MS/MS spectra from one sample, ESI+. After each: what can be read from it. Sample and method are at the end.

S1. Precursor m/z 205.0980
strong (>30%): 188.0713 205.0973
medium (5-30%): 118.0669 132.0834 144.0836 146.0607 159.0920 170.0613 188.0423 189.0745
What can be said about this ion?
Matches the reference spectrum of Tryptophan. Formula C11H12N2O2, ion [M+H]+, structure NC(Cc1c[nH]c2ccccc12)C(=O)O. Could also be O=C(O)CNCc1c[nH]c2ccccc12. Compound class: Organoheterocyclic compounds / Indoles and derivatives. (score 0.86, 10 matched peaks). tR 2.3 min.
Assigned peaks: 146.0607 C9H8NO+ (C2H5NO lost); 159.0920 C10H11N2+ (CH2O2 lost); 170.0613 C11H8NO+ (H2O + NH3 lost); 188.0713 C11H10NO2+ (NH3 lost); 205.0973 precursor

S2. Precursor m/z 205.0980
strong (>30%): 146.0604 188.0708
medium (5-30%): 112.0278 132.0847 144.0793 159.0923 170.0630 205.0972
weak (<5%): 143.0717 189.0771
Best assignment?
C11H12N2O2, seen as [M+H]+. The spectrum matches Tryptophan, NC(Cc1c[nH]c2ccccc12)C(=O)O (MSI level 2). Ambiguous: O=C(O)CNCc1c[nH]c2ccccc12 fits too. Belongs to Organoheterocyclic compounds > Indoles and derivatives. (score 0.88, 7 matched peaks). tR 2.5 min.
Assigned peaks: 146.0604 C9H8NO+ (C2H5NO lost); 159.0923 C10H11N2+ (CH2O2 lost); 188.0708 C11H10NO2+ (NH3 lost); 205.0972 precursor

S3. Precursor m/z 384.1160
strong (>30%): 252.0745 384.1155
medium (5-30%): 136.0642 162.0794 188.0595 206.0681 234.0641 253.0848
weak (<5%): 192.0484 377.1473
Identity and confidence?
Level 3: C14H17N5O8 | [M+H]+ | S-N6-succinyladenosine or isomer | O=C(O)CC(Nc1ncnc2c1ncn2C1OC(CO)C(O)C1O)C(=O)O. Compound class: Nucleosides, nucleotides, and analogues / Purine nucleosides. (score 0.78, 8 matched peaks). tR 2.7 min.
Assigned peaks: 206.0681 C8H8N5O2+ (C6H10O6 lost); 384.1155 precursor

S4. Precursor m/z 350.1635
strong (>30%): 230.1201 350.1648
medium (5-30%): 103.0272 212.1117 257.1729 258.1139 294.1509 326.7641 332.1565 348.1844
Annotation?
No annotation. tR 3.9 min.

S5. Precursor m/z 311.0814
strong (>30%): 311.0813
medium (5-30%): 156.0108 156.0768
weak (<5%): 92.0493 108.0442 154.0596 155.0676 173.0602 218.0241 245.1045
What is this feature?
Neutral formula C12H14N4O4S ([M+H]+); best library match Sulfadimethoxine, SMILES COc1cc(NS(=O)(=O)c2ccc(N)cc2)nc(OC)n1. Ambiguous: Sulfadoxine (COc1ncnc(NS(=O)(=O)c2ccc(N)cc2)c1OC) fits too. Compound class: Benzenoids / Benzene and substituted derivatives. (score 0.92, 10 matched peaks). tR 4.8 min.
Assigned peaks: 92.0493 C6H6N+; 108.0442 C6H6NO+; 156.0108 C6H6NO2S+ (C6H9N3O2 lost); 156.0768 C6H10N3O2+ (C6H5NO2S lost); 218.0241 C6H8N3O4S+ (C6H7N lost); 245.1045 C12H13N4O2+ (H2O2S lost); 311.0813 precursor

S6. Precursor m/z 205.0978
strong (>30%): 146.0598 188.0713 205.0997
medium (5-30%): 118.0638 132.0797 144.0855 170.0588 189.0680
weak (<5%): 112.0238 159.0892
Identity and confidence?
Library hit: Tryptophan; C11H12N2O2; [M+H]+; NC(Cc1c[nH]c2ccccc12)C(=O)O. The isomer O=C(O)CNCc1c[nH]c2ccccc12 fits about as well. Class: Organoheterocyclic compounds / Indoles and derivatives. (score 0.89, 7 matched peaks). tR 2.4 min.
Assigned peaks: 118.0638 C8H8N+ (C3H5NO2 lost); 132.0797 C9H10N+ (C2H3NO2 lost); 146.0598 C9H8NO+ (C2H5NO lost); 170.0588 C11H8NO+ (H2O + NH3 lost); 188.0713 C11H10NO2+ (NH3 lost)

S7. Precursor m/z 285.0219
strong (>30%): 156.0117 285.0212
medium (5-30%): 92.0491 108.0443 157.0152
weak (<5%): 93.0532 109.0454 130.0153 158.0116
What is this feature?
Ion formula C10H10ClN4O2S+; adduct and structure open. Class: Benzene and substituted derivatives. tR 4.0 min.
Assigned peaks: 92.0491 C6H6N+ (C4H4ClN3O2S lost); 108.0443 C6H6NO+ (C4H4ClN3OS lost); 156.0117 C6H6NO2S+ (C4H4ClN3 lost); 285.0212 precursor

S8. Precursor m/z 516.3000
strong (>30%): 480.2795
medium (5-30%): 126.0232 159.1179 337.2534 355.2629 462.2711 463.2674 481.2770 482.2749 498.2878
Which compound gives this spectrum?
Tentative: taurohyocholic acid (C26H45NO7S, [M+H]+), CC(CCC(=O)NCCS(=O)(=O)O)C1CCC2C3C(O)C(O)C4CC(O)CCC4(C)C3CCC12C, or a close isomer. Belongs to Lipids and lipid-like molecules / Steroids and steroid derivatives. tR 5.2 min.
Assigned peaks: 126.0232 C2H8NO3S+; 355.2629 C24H35O2+ (C2H11NO5S lost); 462.2711 C26H40NO4S+ (3 H2O lost); 480.2795 C26H42NO5S+ (2 H2O lost); 498.2878 C26H44NO6S+ (H2O lost)

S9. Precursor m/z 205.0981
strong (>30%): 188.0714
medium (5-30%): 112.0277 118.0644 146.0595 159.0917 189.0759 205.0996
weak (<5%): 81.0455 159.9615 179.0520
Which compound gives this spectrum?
C11H12N2O2, [M+H]+: Tryptophan or an isomer (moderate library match). NC(Cc1c[nH]c2ccccc12)C(=O)O Ambiguous: O=C(O)CNCc1c[nH]c2ccccc12 fits too. (Organoheterocyclic compounds > Indoles and derivatives). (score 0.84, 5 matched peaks). tR 2.1 min.
Assigned peaks: 118.0644 C8H8N+ (C3H5NO2 lost); 146.0595 C9H8NO+ (C2H5NO lost); 159.0917 C10H11N2+ (CH2O2 lost); 188.0714 C11H10NO2+ (NH3 lost); 205.0996 precursor

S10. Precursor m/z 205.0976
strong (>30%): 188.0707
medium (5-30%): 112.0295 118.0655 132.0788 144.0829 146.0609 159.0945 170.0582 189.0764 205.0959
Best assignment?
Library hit: Tryptophan; C11H12N2O2; [M+H]+; NC(Cc1c[nH]c2ccccc12)C(=O)O. Ambiguous: O=C(O)CNCc1c[nH]c2ccccc12 fits too. Class: Organoheterocyclic compounds > Indoles and derivatives. tR 2.3 min.
Assigned peaks: 118.0655 C8H8N+ (C3H5NO2 lost); 146.0609 C9H8NO+ (C2H5NO lost); 188.0707 C11H10NO2+ (NH3 lost); 205.0959 precursor

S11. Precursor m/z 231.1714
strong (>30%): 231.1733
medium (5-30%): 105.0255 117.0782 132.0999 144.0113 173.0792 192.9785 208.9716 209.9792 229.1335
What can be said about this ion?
Not annotated. tR 3.0 min.

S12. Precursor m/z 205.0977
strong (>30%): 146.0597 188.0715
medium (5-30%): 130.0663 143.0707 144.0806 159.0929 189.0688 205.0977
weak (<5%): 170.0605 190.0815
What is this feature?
Level 3: C11H12N2O2 | [M+H]+ | Tryptophan or isomer | NC(Cc1c[nH]c2ccccc12)C(=O)O Could also be O=C(O)CNCc1c[nH]c2ccccc12. Belongs to Organoheterocyclic compounds > Indoles and derivatives. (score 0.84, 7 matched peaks). tR 2.2 min.
Assigned peaks: 130.0663 C9H8N+ (C2H5NO2 lost); 144.0806 C10H10N+ (CH3NO2 lost); 146.0597 C9H8NO+ (C2H5NO lost); 159.0929 C10H11N2+ (CH2O2 lost); 170.0605 C11H8NO+ (H2O + NH3 lost); 188.0715 C11H10NO2+ (NH3 lost); 205.0977 precursor

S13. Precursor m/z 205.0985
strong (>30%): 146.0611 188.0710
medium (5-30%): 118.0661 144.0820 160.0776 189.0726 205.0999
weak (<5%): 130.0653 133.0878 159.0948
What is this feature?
[M+H]+ of Tryptophan (C11H12N2O2); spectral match. NC(Cc1c[nH]c2ccccc12)C(=O)O Ambiguous: O=C(O)CNCc1c[nH]c2ccccc12 fits too. (Indoles and derivatives). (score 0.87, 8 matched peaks). tR 2.3 min.
Assigned peaks: 118.0661 C8H8N+ (C3H5NO2 lost); 130.0653 C9H8N+ (C2H5NO2 lost); 144.0820 C10H10N+ (CH3NO2 lost); 146.0611 C9H8NO+ (C2H5NO lost); 188.0710 C11H10NO2+ (NH3 lost)

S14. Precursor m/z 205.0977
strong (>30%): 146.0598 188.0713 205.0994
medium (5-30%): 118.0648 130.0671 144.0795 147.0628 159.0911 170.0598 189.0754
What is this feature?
[M+H]+, C11H12N2O2, NC(Cc1c[nH]c2ccccc12)C(=O)O, Tryptophan [level 2] Alternative with the same formula: O=C(O)CNCc1c[nH]c2ccccc12. Belongs to Organoheterocyclic compounds / Indoles and derivatives. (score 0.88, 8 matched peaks). tR 2.2 min.
Assigned peaks: 118.0648 C8H8N+ (C3H5NO2 lost); 144.0795 C10H10N+ (CH3NO2 lost); 146.0598 C9H8NO+ (C2H5NO lost); 159.0911 C10H11N2+ (CH2O2 lost); 170.0598 C11H8NO+ (H2O + NH3 lost); 188.0713 C11H10NO2+ (NH3 lost); 205.0994 precursor

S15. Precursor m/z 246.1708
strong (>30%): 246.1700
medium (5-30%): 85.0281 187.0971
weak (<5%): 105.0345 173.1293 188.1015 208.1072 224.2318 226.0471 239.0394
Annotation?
Ion formula C12H24NO4+; adduct and structure open. tR 3.1 min.
Assigned peaks: 85.0281 C4H5O2+ (C8H19NO2 lost); 105.0345 C7H5O+ (C5H19NO3 lost); 187.0971 C9H15O4+ (C3H9N lost); 246.1700 precursor

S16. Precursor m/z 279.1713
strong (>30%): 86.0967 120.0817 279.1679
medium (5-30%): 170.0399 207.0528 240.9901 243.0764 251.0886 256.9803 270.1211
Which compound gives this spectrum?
Likely formula C15H22N2O3 ([M+H]+, ion C15H23N2O3+). Class: Carboxylic acids and derivatives. tR 3.9 min.
Assigned peaks: 86.0967 C5H12N+ (C10H11NO3 lost); 120.0817 C8H10N+ (C7H13NO3 lost); 279.1679 precursor
Structure candidates for C15H22N2O3 [M+H]+, most likely first: H-Leu-Phe-OH, CC(C)CC(N)C(=O)NC(Cc1ccccc1)C(=O)O 0.36; H-Ile-Phe, CCC(C)C(N)C(=O)NC(Cc1ccccc1)C(=O)O 0.05; something else 0.59

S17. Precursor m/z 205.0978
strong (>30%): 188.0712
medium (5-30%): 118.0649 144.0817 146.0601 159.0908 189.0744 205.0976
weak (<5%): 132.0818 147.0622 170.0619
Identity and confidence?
[M+H]+, C11H12N2O2, NC(Cc1c[nH]c2ccccc12)C(=O)O, Tryptophan [level 2] Could also be O=C(O)CNCc1c[nH]c2ccccc12. Class: Organoheterocyclic compounds / Indoles and derivatives. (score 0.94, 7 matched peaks). tR 2.6 min.
Assigned peaks: 118.0649 C8H8N+ (C3H5NO2 lost); 132.0818 C9H10N+ (C2H3NO2 lost); 144.0817 C10H10N+ (CH3NO2 lost); 146.0601 C9H8NO+ (C2H5NO lost); 159.0908 C10H11N2+ (CH2O2 lost); 188.0712 C11H10NO2+ (NH3 lost); 205.0976 precursor

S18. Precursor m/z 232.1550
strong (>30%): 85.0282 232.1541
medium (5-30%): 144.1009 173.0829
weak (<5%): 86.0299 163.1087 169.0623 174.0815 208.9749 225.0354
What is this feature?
[M+H]+ of CAR 4:0, C11H21NO4; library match, given at the level the spectrum supports. Branching and the place of the chain on the backbone are not determined. Compound class: acylcarnitine. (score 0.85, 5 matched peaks). tR 2.1 min.
Assigned peaks: 85.0282 C4H5O2+ (C7H17NO2 lost); 144.1009 C7H14NO2+ (C4H8O2 lost); 232.1541 precursor

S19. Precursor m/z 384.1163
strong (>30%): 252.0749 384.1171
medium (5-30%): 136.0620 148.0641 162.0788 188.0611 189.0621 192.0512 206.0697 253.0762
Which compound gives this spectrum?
Tentative: S-N6-succinyladenosine (C14H17N5O8, [M+H]+), O=C(O)CC(Nc1ncnc2c1ncn2C1OC(CO)C(O)C1O)C(=O)O, or a close isomer. Belongs to Nucleosides, nucleotides, and analogues / Purine nucleosides. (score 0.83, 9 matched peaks). tR 2.7 min.
Assigned peaks: 136.0620 C5H6N5+; 206.0697 C13H8N3+ (CH10N2O8 lost); 384.1171 precursor

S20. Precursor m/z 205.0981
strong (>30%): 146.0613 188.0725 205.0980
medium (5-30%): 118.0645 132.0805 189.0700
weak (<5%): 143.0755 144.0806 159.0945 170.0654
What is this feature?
Level 2: Tryptophan | C11H12N2O2 | [M+H]+ | C(N)(Cc1c[nH]c2ccccc12)C(=O)O The spectrum does not separate it from O=C(O)CNCc1c[nH]c2ccccc12. (Organoheterocyclic compounds > Indoles and derivatives). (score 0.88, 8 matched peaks). tR 2.5 min.
Assigned peaks: 118.0645 C8H8N+ (C3H5NO2 lost); 132.0805 C9H10N+ (C2H3NO2 lost); 144.0806 C10H10N+ (CH3NO2 lost); 146.0613 C9H8NO+ (C2H5NO lost); 205.0980 precursor

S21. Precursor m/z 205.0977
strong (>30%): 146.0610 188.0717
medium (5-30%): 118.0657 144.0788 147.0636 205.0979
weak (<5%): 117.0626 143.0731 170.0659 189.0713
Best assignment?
Putatively Tryptophan (C11H12N2O2, [M+H]+): NC(Cc1c[nH]c2ccccc12)C(=O)O The isomer O=C(O)CNCc1c[nH]c2ccccc12 fits about as well. Class: Indoles and derivatives. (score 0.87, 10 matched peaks). tR 2.2 min.
Assigned peaks: 118.0657 C8H8N+ (C3H5NO2 lost); 146.0610 C9H8NO+ (C2H5NO lost); 188.0717 C11H10NO2+ (NH3 lost); 205.0979 precursor

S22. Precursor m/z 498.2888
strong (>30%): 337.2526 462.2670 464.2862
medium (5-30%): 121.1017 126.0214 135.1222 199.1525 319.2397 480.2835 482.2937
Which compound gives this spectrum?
Ion formula C26H44NO6S+; adduct and structure open. Class: Steroids and steroid derivatives. tR 5.6 min.
Assigned peaks: 121.1017 C9H13+; 126.0214 C2H8NO3S+; 199.1525 C12H23S+; 319.2397 C24H31+ (C2H13NO6S lost); 337.2526 C24H33O+ (C2H11NO5S lost); 462.2670 C26H40NO4S+ (2 H2O lost)

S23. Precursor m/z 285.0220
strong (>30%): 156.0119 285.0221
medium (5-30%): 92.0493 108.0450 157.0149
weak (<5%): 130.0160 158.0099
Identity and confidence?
[M+H]+ of C10H9ClN4O2S: Sulfachloropyridazine, Nc1ccc(S(=O)(=O)Nc2ccc(Cl)nn2)cc1, or an isomer much like it. Class: Benzene and substituted derivatives. tR 4.0 min.
Assigned peaks: 92.0493 C6H6N+ (C4H4ClN3O2S lost); 108.0450 C6H6NO+ (C4H4ClN3OS lost); 156.0119 C6H6NO2S+ (C4H4ClN3 lost); 285.0221 precursor
Structure candidates for C10H9ClN4O2S [M+H]+, most likely first: Sulfachloropyridazine, Nc1ccc(S(=O)(=O)Nc2ccc(Cl)nn2)cc1 0.46; Sulfaclozine, Nc1ccc(S(=O)(=O)Nc2cncc(Cl)n2)cc1 0.04; something else 0.50

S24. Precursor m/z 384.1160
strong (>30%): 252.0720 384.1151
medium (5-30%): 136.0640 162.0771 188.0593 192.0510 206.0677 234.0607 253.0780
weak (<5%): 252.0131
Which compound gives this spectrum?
[M+H]+ of C14H17N5O8. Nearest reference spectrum S-N6-succinyladenosine, O=C(O)CC(Nc1ncnc2c1ncn2C1OC(CO)C(O)C1O)C(=O)O; the fit is partial, so an isomer is as likely. Compound class: Nucleosides, nucleotides, and analogues > Purine nucleosides. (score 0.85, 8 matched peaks). tR 2.7 min.
Assigned peaks: 206.0677 C8H8N5O2+ (C6H10O6 lost); 384.1151 precursor

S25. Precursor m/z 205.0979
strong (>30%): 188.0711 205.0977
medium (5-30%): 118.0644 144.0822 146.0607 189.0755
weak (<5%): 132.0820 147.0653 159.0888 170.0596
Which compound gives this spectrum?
Neutral formula C11H12N2O2 ([M+H]+); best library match Tryptophan, SMILES NC(Cc1c[nH]c2ccccc12)C(=O)O. The isomer O=C(O)CNCc1c[nH]c2ccccc12 fits about as well. Belongs to Indoles and derivatives. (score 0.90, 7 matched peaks). tR 2.6 min.
Assigned peaks: 118.0644 C8H8N+ (C3H5NO2 lost); 132.0820 C9H10N+ (C2H3NO2 lost); 146.0607 C9H8NO+ (C2H5NO lost); 170.0596 C11H8NO+ (H2O + NH3 lost); 188.0711 C11H10NO2+ (NH3 lost); 205.0977 precursor

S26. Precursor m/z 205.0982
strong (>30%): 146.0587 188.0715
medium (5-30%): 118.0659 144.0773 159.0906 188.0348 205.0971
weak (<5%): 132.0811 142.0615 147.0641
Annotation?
Neutral formula C11H12N2O2 ([M+H]+); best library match Tryptophan, SMILES [nH]1cc(CC(N)C(=O)O)c2ccccc12. Ambiguous: O=C(O)CNCc1c[nH]c2ccccc12 fits too. Class: Organoheterocyclic compounds > Indoles and derivatives. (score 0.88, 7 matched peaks). tR 2.4 min.
Assigned peaks: 118.0659 C8H8N+ (C3H5NO2 lost); 132.0811 C9H10N+ (C2H3NO2 lost); 146.0587 C9H8NO+ (C2H5NO lost); 159.0906 C10H11N2+ (CH2O2 lost); 188.0715 C11H10NO2+ (NH3 lost); 205.0971 precursor

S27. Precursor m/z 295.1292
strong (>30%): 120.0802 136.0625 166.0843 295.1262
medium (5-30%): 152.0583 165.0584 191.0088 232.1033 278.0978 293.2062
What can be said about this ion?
Best structure, with high confidence: Glutamylphenylalanine, NC(CCC(=O)NC(Cc1ccccc1)C(=O)O)C(=O)O (C14H18N2O5, [M+H]+). Class: Carboxylic acids and derivatives. tR 3.1 min.
Assigned peaks: 120.0802 C8H10N+ phenylalanine immonium; 295.1262 precursor
Structure candidates for C14H18N2O5 [M+H]+, most likely first: Glutamylphenylalanine, NC(CCC(=O)NC(Cc1ccccc1)C(=O)O)C(=O)O 1.00; something else 0.00

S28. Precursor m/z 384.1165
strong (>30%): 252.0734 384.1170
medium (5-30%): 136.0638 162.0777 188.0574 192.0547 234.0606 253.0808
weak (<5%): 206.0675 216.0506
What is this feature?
Neutral formula C14H17N5O8 ([M+H]+); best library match S-N6-succinyladenosine, SMILES O=C(O)CC(Nc1ncnc2c1ncn2C1OC(CO)C(O)C1O)C(=O)O. Belongs to Purine nucleosides. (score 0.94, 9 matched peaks). tR 2.9 min.
Assigned peaks: 162.0777 C7H8N5+; 188.0574 C8H6N5O+ (C6H12O7 lost); 252.0734 C9H10N5O4+ (C5H8O4 lost); 253.0808 C11H13N2O5+ (C3H5N3O3 lost); 384.1170 precursor

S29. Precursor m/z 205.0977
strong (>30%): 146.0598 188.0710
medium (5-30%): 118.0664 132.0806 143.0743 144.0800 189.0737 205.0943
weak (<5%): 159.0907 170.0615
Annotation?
Level 2: Tryptophan | C11H12N2O2 | [M+H]+ | NC(Cc1c[nH]c2ccccc12)C(=O)O The isomer O=C(O)CNCc1c[nH]c2ccccc12 fits about as well. Class: Indoles and derivatives. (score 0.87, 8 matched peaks). tR 2.3 min.
Assigned peaks: 118.0664 C8H8N+ (C3H5NO2 lost); 132.0806 C9H10N+ (C2H3NO2 lost); 144.0800 C10H10N+ (CH3NO2 lost); 146.0598 C9H8NO+ (C2H5NO lost); 159.0907 C10H11N2+ (CH2O2 lost); 170.0615 C11H8NO+ (H2O + NH3 lost); 188.0710 C11H10NO2+ (NH3 lost)

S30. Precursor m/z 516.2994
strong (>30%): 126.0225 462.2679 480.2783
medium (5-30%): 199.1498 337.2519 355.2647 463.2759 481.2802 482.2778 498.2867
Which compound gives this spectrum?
[M+H]+ of C26H45NO7S. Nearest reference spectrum taurohyocholic acid, CC(CCC(=O)NCCS(=O)(=O)O)C1CCC2C3C(O)C(O)C4CC(O)CCC4(C)C3CCC12C; the fit is partial, so an isomer is as likely. (Steroids and steroid derivatives). tR 5.1 min.
Assigned peaks: 126.0225 C2H8NO3S+; 337.2519 C24H33O+ (C2H13NO6S lost); 462.2679 C26H40NO4S+ (3 H2O lost); 480.2783 C26H42NO5S+ (2 H2O lost); 498.2867 C26H44NO6S+ (H2O lost)

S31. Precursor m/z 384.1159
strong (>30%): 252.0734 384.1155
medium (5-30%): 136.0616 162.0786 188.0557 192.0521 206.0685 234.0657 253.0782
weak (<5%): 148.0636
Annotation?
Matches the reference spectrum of S-N6-succinyladenosine. Formula C14H17N5O8, ion [M+H]+, structure O=C(O)CC(Nc1ncnc2c1ncn2C1OC(CO)C(O)C1O)C(=O)O. (Nucleosides, nucleotides, and analogues > Purine nucleosides). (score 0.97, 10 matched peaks). tR 2.8 min.
Assigned peaks: 192.0521 C7H6N5O2+ (C7H12O6 lost); 252.0734 C9H10N5O4+ (C5H8O4 lost); 384.1155 precursor

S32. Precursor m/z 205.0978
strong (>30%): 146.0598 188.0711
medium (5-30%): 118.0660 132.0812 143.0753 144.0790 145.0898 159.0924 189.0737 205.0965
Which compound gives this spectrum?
Putatively Tryptophan (C11H12N2O2, [M+H]+): NC(Cc1c[nH]c2ccccc12)C(=O)O The spectrum does not separate it from O=C(O)CNCc1c[nH]c2ccccc12. Belongs to Organoheterocyclic compounds / Indoles and derivatives. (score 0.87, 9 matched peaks). tR 2.2 min.
Assigned peaks: 118.0660 C8H8N+ (C3H5NO2 lost); 132.0812 C9H10N+ (C2H3NO2 lost); 146.0598 C9H8NO+ (C2H5NO lost); 159.0924 C10H11N2+ (CH2O2 lost); 188.0711 C11H10NO2+ (NH3 lost); 205.0965 precursor

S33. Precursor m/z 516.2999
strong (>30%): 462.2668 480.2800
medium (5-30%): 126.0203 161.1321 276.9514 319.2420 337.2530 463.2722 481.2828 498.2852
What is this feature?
Level 3: C26H45NO7S | [M+H]+ | taurohyocholic acid or isomer | CC(CCC(=O)NCCS(=O)(=O)O)C1CCC2C3C(O)C(O)C4CC(O)CCC4(C)C3CCC12C. Belongs to Lipids and lipid-like molecules > Steroids and steroid derivatives. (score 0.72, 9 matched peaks). tR 5.1 min.
Assigned peaks: 319.2420 C24H31+ (C2H15NO7S lost); 337.2530 C24H33O+ (C2H13NO6S lost); 462.2668 C26H40NO4S+ (3 H2O lost); 480.2800 C26H42NO5S+ (2 H2O lost); 498.2852 C26H44NO6S+ (H2O lost)

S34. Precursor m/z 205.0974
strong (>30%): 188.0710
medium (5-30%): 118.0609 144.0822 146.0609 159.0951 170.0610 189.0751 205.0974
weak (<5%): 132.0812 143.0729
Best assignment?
[M+H]+ of Tryptophan (C11H12N2O2); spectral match. NC(Cc1c[nH]c2ccccc12)C(=O)O The spectrum does not separate it from O=C(O)CNCc1c[nH]c2ccccc12. Class: Organoheterocyclic compounds > Indoles and derivatives. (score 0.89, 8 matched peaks). tR 2.3 min.
Assigned peaks: 132.0812 C9H10N+ (C2H3NO2 lost); 146.0609 C9H8NO+ (C2H5NO lost); 170.0610 C11H8NO+ (H2O + NH3 lost); 188.0710 C11H10NO2+ (NH3 lost); 205.0974 precursor

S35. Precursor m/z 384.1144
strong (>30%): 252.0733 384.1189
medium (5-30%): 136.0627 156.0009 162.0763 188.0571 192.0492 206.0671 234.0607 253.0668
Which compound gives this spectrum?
Best structure, with high confidence: S-N6-succinyladenosine, O=C(O)CC(Nc1ncnc2c1ncn2C1OC(CO)C(O)C1O)C(=O)O (C14H17N5O8, [M+H]+). tR 2.6 min.
Assigned peaks: 136.0627 C5H6N5+ protonated adenine; 188.0571 C8H6N5O+ (C6H12O7 lost); 192.0492 C6H10NO6+ (C8H8N4O2 lost); 252.0733 C9H10N5O4+ (C5H8O4 lost); 253.0668 C7H13N2O8+ (C7H5N3 lost); 384.1189 precursor
Structure candidates for C14H17N5O8 [M+H]+, most likely first: S-N6-succinyladenosine, O=C(O)CC(Nc1ncnc2c1ncn2C1OC(CO)C(O)C1O)C(=O)O 0.93; something else 0.07

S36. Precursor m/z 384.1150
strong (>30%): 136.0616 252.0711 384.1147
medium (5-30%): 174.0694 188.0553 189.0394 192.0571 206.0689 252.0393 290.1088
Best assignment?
Tentative: S-N6-succinyladenosine (C14H17N5O8, [M+H]+), O=C(O)CC(Nc1ncnc2c1ncn2C1OC(CO)C(O)C1O)C(=O)O, or a close isomer. Compound class: Nucleosides, nucleotides, and analogues > Purine nucleosides. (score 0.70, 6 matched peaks). tR 2.6 min.

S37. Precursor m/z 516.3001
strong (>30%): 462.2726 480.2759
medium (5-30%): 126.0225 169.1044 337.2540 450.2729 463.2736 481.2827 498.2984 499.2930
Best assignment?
[M+H]+ of C26H45NO7S: taurohyocholic acid, CC(CCC(=O)NCCS(=O)(=O)O)C1CCC2C3C(O)C(O)C4CC(O)CCC4(C)C3CCC12C, or an isomer much like it. Class: Steroids and steroid derivatives. tR 5.1 min.
Assigned peaks: 126.0225 C2H8NO3S+; 169.1044 C10H17S+; 480.2759 C26H42NO5S+ (2 H2O lost)
Structure candidates for C26H45NO7S [M+H]+, most likely first: taurohyocholic acid, CC(CCC(=O)NCCS(=O)(=O)O)C1CCC2C3C(O)C(O)C4CC(O)CCC4(C)C3CCC12C 0.27; CC(CCC(=O)NCCS(=O)(=O)O)C1CCC2C3CC(O)C4CC(O)CCC4(C)C3CC(O)C12C 0.07; CC(CCC(=O)NCCS(=O)(=O)O)C1CCC2C3(O)CCC4CC(O)CCC4(C)C3CC(O)C12C 0.05; something else 0.61

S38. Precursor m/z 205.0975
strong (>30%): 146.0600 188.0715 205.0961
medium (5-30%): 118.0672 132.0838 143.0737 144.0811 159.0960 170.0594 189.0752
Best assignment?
[M+H]+ of Tryptophan (C11H12N2O2); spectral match. NC(Cc1c[nH]c2ccccc12)C(=O)O The spectrum does not separate it from O=C(O)CNCc1c[nH]c2ccccc12. Compound class: Indoles and derivatives. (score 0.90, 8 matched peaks). tR 2.3 min.
Assigned peaks: 144.0811 C10H10N+ (CH3NO2 lost); 146.0600 C9H8NO+ (C2H5NO lost); 170.0594 C11H8NO+ (H2O + NH3 lost); 188.0715 C11H10NO2+ (NH3 lost); 205.0961 precursor

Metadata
Species: Mus musculus
Instrument: Bruker impact HD (Q-TOF)
Preparation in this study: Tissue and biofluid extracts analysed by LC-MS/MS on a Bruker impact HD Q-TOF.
Treatment: saline (vehicle control)
Time: embryonic day 17.5
Material: fetal liver
Data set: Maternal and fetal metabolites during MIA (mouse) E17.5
